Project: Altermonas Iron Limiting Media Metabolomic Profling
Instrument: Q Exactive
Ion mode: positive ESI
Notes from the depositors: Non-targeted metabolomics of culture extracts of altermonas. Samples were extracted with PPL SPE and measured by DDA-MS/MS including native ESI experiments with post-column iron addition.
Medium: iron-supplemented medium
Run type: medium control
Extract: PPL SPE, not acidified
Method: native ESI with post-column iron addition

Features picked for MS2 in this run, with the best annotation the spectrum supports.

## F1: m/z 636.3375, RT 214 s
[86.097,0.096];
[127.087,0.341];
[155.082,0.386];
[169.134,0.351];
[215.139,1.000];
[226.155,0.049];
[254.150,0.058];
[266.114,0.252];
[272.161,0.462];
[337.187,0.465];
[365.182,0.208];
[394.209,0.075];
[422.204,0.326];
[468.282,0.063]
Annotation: Ion C29H46N7O9+, likely [M+H]+ of C29H45N7O9; structure open. (p = 0.96).
Candidates for C29H45N7O9 [M+H]+, with the chance of each: 0.15 CC(C)C(NC(=O)C1CCCN1C(=O)CNC(=O)C(NC(=O)C1CCCN1C(=O)CNC(=O)C1CCC(=O)N1)C(C)C)C(=O)O (in silico); 0.85 not listed

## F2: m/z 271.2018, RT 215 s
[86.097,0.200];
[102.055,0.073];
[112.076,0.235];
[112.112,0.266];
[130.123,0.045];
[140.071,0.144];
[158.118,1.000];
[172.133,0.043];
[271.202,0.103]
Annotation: Ion C14H27N2O3+, likely [M+H]+ of C14H26N2O3; structure open. Class: Carboxylic acids and derivatives. (p = 0.95).
Candidates for C14H26N2O3 [M+H]+, with the chance of each: 0.45 CC(C)CC(NC(C)C(=O)NC1CCCC1)C(=O)O; 0.19 CC(C)CC(NC(C)C(=O)N1CCCCC1)C(=O)O; 0.36 not listed

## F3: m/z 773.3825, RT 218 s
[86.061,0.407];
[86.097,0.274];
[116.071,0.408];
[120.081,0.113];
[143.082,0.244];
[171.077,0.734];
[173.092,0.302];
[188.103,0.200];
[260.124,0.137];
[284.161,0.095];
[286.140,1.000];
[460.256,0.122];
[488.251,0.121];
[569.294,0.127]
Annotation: Ion C36H53N8O11+, likely [M+H]+ of C36H52N8O11; structure open. (p = 0.92)

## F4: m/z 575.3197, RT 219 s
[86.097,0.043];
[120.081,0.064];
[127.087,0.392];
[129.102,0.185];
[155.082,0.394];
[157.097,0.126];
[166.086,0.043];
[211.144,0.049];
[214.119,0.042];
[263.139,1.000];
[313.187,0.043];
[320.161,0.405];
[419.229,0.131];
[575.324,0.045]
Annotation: Ion C28H43N6O7+, likely [M+H]+ of C28H42N6O7; structure open. (p = 0.99).
Candidates for C28H42N6O7 [M+H]+, with the chance of each: 0.13 CC(C)C(NC(=O)CN)C(=O)NC(C(=O)NCC(=O)N1CCCC1C(=O)NC(Cc1ccccc1)C(=O)O)C(C)C (in silico); 0.04 CC(C)C(N)C(=O)NCC(=O)NC(C(=O)NCC(=O)N1CCCC1C(=O)NC(Cc1ccccc1)C(=O)O)C(C)C (in silico); 0.83 not listed

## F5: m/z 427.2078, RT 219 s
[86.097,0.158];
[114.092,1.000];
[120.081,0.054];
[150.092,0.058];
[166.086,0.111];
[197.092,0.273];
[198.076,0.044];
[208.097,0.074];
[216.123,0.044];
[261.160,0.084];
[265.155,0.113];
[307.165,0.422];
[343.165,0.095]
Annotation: Ion C20H31N2O8+, likely [M+H]+ of C20H30N2O8; structure open. (p = 0.90)

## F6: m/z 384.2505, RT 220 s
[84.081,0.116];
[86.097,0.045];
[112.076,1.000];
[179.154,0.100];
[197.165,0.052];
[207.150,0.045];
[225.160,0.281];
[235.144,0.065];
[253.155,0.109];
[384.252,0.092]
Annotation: Ion C19H34N3O5+, likely [M+H]+ of C19H33N3O5; structure open. Class: Carboxylic acids and derivatives. (p = 0.97)

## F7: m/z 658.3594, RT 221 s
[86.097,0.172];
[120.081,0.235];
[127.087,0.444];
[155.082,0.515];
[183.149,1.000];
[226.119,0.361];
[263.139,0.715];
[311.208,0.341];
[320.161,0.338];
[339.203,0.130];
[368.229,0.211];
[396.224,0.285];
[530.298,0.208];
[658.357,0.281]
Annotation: Ion C32H48N7O8+, likely [M+H]+ of C32H47N7O8; structure open. Class: Polypeptides. (p = 0.99)

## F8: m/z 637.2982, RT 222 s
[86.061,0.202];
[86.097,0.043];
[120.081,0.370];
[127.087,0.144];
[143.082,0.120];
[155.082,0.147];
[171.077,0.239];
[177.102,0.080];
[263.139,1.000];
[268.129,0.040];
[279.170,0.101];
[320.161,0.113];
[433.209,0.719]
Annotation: Ion C32H41N6O8+, likely [M+H]+ of C32H40N6O8; structure open. (p = 0.92).
Candidates for C32H40N6O8 [M+H]+, with the chance of each: 0.16 NCC(=O)NC(Cc1ccccc1)C(=O)N1CC(O)CC1C(=O)NCC(=O)N1CCCC1C(=O)NC(Cc1ccccc1)C(=O)O (in silico); 0.84 not listed

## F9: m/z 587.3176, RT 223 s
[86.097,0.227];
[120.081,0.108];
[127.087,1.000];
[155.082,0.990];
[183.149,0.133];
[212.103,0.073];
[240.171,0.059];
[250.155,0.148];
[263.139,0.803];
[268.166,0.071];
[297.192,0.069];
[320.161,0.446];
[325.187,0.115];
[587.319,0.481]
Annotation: Ion C29H43N6O7+, likely [M+H]+ of C29H42N6O7; structure open. (p = 0.99).
Candidates for C29H42N6O7 [M+H]+, with the chance of each: 0.12 CC(C)CC(NC(=O)C1CCCN1C(=O)CN)C(=O)NCC(=O)N1CCCC1C(=O)NC(Cc1ccccc1)C(=O)O (in silico); 0.88 not listed

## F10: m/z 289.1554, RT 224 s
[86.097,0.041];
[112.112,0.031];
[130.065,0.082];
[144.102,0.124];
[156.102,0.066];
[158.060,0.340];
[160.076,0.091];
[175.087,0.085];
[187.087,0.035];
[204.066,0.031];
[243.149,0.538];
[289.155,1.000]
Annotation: Ion C16H21N2O3+, likely [M+H]+ of C16H20N2O3; structure open. (p = 0.82)

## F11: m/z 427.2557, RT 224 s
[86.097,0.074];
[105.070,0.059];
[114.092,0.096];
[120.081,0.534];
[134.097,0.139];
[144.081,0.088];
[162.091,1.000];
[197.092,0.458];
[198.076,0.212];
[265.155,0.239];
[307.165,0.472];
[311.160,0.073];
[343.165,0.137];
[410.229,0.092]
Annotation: Best ion formula, uncertain: C20H35N4O6+. Another ion of the same compound would help confirm this. (p = 0.60)

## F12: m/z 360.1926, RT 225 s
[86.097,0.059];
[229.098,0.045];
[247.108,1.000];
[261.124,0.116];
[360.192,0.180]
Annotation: Best formula C19H25N3O4 as [M+H]+; not identified further.

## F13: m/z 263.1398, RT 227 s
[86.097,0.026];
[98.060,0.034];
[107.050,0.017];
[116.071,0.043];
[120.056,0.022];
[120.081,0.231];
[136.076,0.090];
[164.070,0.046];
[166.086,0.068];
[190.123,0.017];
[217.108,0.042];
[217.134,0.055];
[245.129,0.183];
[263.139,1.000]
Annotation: The ion is C14H19N2O3+. (p = 0.99)

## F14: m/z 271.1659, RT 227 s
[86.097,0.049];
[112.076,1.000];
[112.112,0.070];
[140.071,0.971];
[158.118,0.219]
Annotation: Ion C13H23N2O4+, likely [M+H]+ of C13H22N2O4; structure open. (p = 0.99)

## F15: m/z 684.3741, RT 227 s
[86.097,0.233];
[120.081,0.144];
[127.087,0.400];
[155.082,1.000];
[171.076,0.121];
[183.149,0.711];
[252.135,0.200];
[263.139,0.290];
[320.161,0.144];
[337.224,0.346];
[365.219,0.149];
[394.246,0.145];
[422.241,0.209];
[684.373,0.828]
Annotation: Ion C34H50N7O8+, likely [M+H]+ of C34H49N7O8; structure open. (p = 0.98).
Candidates for C34H49N7O8 [M+H]+, with the chance of each: 0.06 CC(C)CC(NC(=O)C1CCCN1C(=O)CNC(=O)C1CCCN1)C(=O)NCC(=O)N1CCCC1C(=O)NC(Cc1ccccc1)C(=O)O (in silico); 0.06 CCC(C)C(NC(=O)C1CCCN1C(=O)CNC(=O)C1CCCN1)C(=O)NCC(=O)N1CCCC1C(=O)NC(Cc1ccccc1)C(=O)O (in silico); 0.88 not listed

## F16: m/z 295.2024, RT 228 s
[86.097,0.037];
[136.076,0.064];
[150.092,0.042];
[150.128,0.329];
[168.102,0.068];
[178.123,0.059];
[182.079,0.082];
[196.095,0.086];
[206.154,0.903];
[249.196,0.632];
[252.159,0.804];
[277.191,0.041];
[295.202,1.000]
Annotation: The ion is C16H27N2O3+. (p = 0.99)

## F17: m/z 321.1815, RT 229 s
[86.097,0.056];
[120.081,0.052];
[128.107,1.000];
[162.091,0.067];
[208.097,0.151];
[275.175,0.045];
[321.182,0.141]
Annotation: Ion C17H25N2O4+, likely [M+H]+ of C17H24N2O4; structure open. (p = 0.94).
Candidates for C17H24N2O4 [M+H]+, with the chance of each: 0.14 CC(=O)NC(CC(C)C)C(=O)NC(Cc1ccccc1)C(=O)O; 0.86 not listed

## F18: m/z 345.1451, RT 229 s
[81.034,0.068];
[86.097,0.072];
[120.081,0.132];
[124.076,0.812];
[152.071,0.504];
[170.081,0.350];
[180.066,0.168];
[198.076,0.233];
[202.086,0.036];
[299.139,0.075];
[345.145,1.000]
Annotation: Best ion formula, uncertain: C18H21N2O5+. Class: Carboxylic acids and derivatives. (p = 0.86)

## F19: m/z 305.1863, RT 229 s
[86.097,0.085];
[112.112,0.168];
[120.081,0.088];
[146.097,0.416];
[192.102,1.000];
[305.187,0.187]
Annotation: Ion C17H25N2O3+, likely [M+H]+ of C17H24N2O3; structure open. Class: Carboxylic acids and derivatives. (p = 0.77)

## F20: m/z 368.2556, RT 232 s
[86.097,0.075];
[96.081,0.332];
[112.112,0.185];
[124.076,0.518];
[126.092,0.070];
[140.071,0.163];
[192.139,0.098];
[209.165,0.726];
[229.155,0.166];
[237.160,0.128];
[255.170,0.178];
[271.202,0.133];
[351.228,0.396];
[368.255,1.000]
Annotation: Best ion formula, uncertain: C19H34N3O4+. (p = 0.80)

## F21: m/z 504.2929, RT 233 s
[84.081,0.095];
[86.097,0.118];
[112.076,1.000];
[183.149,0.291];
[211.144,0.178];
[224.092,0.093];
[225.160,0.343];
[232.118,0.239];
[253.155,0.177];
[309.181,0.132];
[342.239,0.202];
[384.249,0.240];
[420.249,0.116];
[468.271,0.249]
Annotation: Ion C23H42N3O9+, likely [M+H]+ of C23H41N3O9; structure open. (p = 0.93)

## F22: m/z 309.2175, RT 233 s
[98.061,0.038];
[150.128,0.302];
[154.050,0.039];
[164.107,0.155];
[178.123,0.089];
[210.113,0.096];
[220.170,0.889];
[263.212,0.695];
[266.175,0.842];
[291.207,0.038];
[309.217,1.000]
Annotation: Ion C17H29N2O3+, likely [M+H]+ of C17H28N2O3; structure open. (p = 0.81)

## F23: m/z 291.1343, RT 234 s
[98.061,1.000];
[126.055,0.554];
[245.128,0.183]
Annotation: Ion C15H19N2O4+, likely [M+H]+ of C15H18N2O4; structure open. Class: Carboxylic acids and derivatives. (p = 0.98).
Candidates for C15H18N2O4 [M+H]+, with the chance of each: 0.19 O=CN1CCCC1C(=O)NC(Cc1ccccc1)C(=O)O (in silico); 0.14 O=C(CN1CCCC1=O)NC(Cc1ccccc1)C(=O)O; 0.67 not listed

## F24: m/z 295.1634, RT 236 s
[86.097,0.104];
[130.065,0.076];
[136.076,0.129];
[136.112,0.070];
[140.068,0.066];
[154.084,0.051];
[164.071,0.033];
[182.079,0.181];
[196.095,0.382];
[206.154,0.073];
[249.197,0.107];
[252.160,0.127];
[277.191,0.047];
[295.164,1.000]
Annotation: Ion C13H24N2NaO4+, likely [M+Na]+ of C13H24N2O4; structure open. (p = 0.95)

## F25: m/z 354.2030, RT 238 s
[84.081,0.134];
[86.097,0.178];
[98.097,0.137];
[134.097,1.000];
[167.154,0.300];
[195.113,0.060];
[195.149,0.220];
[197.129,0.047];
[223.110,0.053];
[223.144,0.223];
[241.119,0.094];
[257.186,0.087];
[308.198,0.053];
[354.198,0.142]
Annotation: Level 4: C17H27N3O5 | [M+H]+.

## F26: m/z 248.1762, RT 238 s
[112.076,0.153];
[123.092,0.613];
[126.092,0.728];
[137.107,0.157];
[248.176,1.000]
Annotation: The ion is C14H22N3O+. (p = 0.97)

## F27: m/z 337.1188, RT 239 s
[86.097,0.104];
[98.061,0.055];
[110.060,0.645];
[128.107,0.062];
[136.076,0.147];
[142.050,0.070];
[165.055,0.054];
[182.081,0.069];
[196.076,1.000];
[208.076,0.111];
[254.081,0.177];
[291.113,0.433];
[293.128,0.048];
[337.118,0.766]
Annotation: Ion C19H17N2O4+, likely [M+H]+ of C19H16N2O4; structure open. (p = 0.75)

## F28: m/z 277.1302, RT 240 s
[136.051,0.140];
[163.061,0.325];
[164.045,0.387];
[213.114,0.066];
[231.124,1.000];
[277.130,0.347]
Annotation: Ion C13H17N4O3+, likely [M+H]+ of C13H16N4O3; structure open. Class: Carboxylic acids and derivatives. (p = 0.95).
Candidates for C13H16N4O3 [M+H]+, with the chance of each: 0.28 CCC(C)C(NC(=O)c1nccn2ccnc12)C(=O)O; 0.07 CC(C)CC(NC(=O)c1nccn2ccnc12)C(=O)O; 0.65 not listed

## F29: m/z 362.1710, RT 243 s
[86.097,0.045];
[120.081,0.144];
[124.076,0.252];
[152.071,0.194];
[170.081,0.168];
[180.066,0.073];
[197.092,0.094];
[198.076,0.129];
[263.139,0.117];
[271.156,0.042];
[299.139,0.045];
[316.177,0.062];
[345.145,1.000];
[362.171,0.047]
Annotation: The ion is C18H24N3O5+. (p = 0.99)

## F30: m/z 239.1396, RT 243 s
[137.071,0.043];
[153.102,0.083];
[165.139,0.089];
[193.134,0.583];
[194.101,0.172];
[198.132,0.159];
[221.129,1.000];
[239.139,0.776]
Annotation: Ion C12H19N2O3+, likely [M+H]+ of C12H18N2O3; structure open. (p = 0.86)

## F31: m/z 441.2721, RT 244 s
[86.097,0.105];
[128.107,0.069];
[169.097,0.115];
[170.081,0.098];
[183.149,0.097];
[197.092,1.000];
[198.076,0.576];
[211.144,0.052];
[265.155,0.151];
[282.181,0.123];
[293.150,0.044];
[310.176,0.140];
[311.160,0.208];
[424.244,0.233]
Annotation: Ion C21H37N4O6+, likely [M+H]+ of C21H36N4O6; structure open. (p = 0.94)

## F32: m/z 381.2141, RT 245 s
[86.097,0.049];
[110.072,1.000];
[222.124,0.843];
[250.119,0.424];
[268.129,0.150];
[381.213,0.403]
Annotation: Ion C18H29N4O5+, likely [M+H]+ of C18H28N4O5; structure open. Class: Carboxylic acids and derivatives. (p = 0.99)

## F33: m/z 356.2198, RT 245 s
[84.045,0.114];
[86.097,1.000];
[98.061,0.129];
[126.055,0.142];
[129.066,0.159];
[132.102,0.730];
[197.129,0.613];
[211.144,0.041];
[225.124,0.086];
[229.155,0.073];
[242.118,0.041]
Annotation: The ion is C17H30N3O5+. (p = 1.00)
